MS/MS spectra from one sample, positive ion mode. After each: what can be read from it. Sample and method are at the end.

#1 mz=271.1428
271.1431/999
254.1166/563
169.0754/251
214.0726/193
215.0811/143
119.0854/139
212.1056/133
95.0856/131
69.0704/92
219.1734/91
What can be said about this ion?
Ion formula probably C16H19N2O2+. (p = 0.63). It comes off at 7.8 min.
Fragment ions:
  69.0704: C5H9+
  95.0856: C7H11+
  119.0854: C9H11+
  169.0754: C11H9N2+
  214.0726: C12H10N2O2+•
  215.0811: C12H11N2O2+
  254.1166: C16H16NO2+
  271.1431: C16H19N2O2+ precursor

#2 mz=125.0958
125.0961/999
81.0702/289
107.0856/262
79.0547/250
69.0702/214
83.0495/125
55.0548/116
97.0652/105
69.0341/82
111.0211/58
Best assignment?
Ion formula C8H13O+; adduct and structure open. (p = 1.00). It comes off at 7.8 min.
Fragment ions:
  55.0548: C4H7+
  69.0341: C4H5O+
  69.0702: C5H9+
  79.0547: C6H7+
  81.0702: C6H9+
  83.0495: C5H7O+
  97.0652: C6H9O+
  107.0856: C8H11+
  125.0961: C8H13O+ precursor

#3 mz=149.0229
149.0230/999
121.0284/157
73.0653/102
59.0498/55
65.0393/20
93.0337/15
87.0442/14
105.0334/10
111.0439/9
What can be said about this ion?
Ion formula C8H5O3+; adduct and structure open. (p = 1.00). It comes off at 7.8 min.
Fragment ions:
  65.0393: C5H5+
  93.0337: C6H5O+
  105.0334: C7H5O+
  121.0284: C7H5O2+
  149.0230: C8H5O3+ precursor

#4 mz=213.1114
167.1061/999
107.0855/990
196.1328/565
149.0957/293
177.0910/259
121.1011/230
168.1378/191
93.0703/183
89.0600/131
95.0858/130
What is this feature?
C11H17O4+; most likely C11H16O4 as [M+H]+. No structure assigned. (p = 0.99). It comes off at 7.9 min.
Fragment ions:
  89.0600: C4H9O2+
  93.0703: C7H9+
  95.0858: C7H11+
  107.0855: C8H11+
  121.1011: C9H13+
  149.0957: C10H13O+
  167.1061: C10H15O2+
  177.0910: C11H13O2+

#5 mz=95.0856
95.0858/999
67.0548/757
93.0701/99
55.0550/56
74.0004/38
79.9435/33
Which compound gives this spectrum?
Ion formula C7H11+; adduct and structure open. (p = 0.99). It comes off at 7.9 min.
Fragment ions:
  55.0550: C4H7+
  67.0548: C5H7+
  95.0858: C7H11+ precursor

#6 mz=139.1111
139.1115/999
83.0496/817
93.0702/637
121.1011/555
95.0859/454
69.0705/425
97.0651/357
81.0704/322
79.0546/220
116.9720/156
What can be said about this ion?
Ion formula C9H15O+; adduct and structure open. (p = 1.00). It comes off at 7.9 min.
Fragment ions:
  69.0705: C5H9+
  79.0546: C6H7+
  81.0704: C6H9+
  83.0496: C5H7O+
  93.0702: C7H9+
  95.0859: C7H11+
  97.0651: C6H9O+
  121.1011: C9H13+
  139.1115: C9H15O+ precursor

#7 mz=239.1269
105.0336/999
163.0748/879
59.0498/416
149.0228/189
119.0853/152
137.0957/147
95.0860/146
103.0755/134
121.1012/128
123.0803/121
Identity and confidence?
C13H19O4+; most likely C13H18O4 as [M+H]+. No structure assigned. (p = 0.99). It comes off at 7.9 min.
Fragment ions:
  59.0498: C3H7O+
  95.0860: C7H11+
  103.0755: C5H11O2+
  105.0336: C7H5O+
  119.0853: C9H11+
  121.1012: C9H13+
  123.0803: C8H11O+
  137.0957: C9H13O+
  163.0748: C10H11O2+

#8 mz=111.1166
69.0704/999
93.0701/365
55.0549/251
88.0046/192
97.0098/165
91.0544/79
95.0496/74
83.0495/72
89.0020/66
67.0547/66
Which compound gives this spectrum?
Ion formula C8H15+; adduct and structure open. (p = 1.00). It comes off at 8.0 min.
Fragment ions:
  55.0549: C4H7+
  67.0547: C5H7+
  69.0704: C5H9+

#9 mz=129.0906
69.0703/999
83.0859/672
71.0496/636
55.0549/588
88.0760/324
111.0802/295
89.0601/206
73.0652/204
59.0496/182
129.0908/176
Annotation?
C7H13O2+; most likely C7H12O2 as [M+H]+. No structure assigned. (p = 0.91). It comes off at 8.0 min.
Fragment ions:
  55.0549: C4H7+
  59.0496: C3H7O+
  69.0703: C5H9+
  71.0496: C4H7O+
  73.0652: C4H9O+
  83.0859: C6H11+
  111.0802: C7H11O+
  129.0908: C7H13O2+ precursor

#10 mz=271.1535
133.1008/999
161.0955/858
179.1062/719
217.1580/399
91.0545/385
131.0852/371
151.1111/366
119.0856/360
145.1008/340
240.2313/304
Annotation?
Ion formula C14H23O5+; adduct and structure open. (p = 0.99). It comes off at 8.0 min.
Fragment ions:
  91.0545: C7H7+
  119.0856: C9H11+
  131.0852: C10H11+
  133.1008: C10H13+
  145.1008: C11H13+
  151.1111: C10H15O+
  161.0955: C11H13O+
  179.1062: C11H15O2+

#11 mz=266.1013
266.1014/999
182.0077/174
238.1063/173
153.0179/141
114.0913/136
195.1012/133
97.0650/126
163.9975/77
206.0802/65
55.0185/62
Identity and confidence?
Ion formula C13H16NO5+; adduct and structure open. (p = 0.99). It comes off at 8.0 min.
Fragment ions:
  55.0185: C3H3O+
  97.0650: C6H9O+
  114.0913: C6H12NO+
  153.0179: C7H5O4+
  182.0077: C7H4NO5+
  195.1012: C11H15O3+
  206.0802: C11H12NO3+
  238.1063: C12H16NO4+
  266.1014: C13H16NO5+ precursor

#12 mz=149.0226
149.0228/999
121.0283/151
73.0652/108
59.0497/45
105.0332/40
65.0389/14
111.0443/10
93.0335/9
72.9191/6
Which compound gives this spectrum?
Ion formula C8H5O3+; adduct and structure open. Possibly formed in the source. (p = 1.00). It comes off at 8.0 min.
Fragment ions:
  65.0389: C5H5+
  93.0335: C6H5O+
  105.0332: C7H5O+
  121.0283: C7H5O2+
  149.0228: C8H5O3+ precursor

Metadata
Listed for the study as a whole: Bacteria, Fungi
MS platform: Q Exactive Plus
Study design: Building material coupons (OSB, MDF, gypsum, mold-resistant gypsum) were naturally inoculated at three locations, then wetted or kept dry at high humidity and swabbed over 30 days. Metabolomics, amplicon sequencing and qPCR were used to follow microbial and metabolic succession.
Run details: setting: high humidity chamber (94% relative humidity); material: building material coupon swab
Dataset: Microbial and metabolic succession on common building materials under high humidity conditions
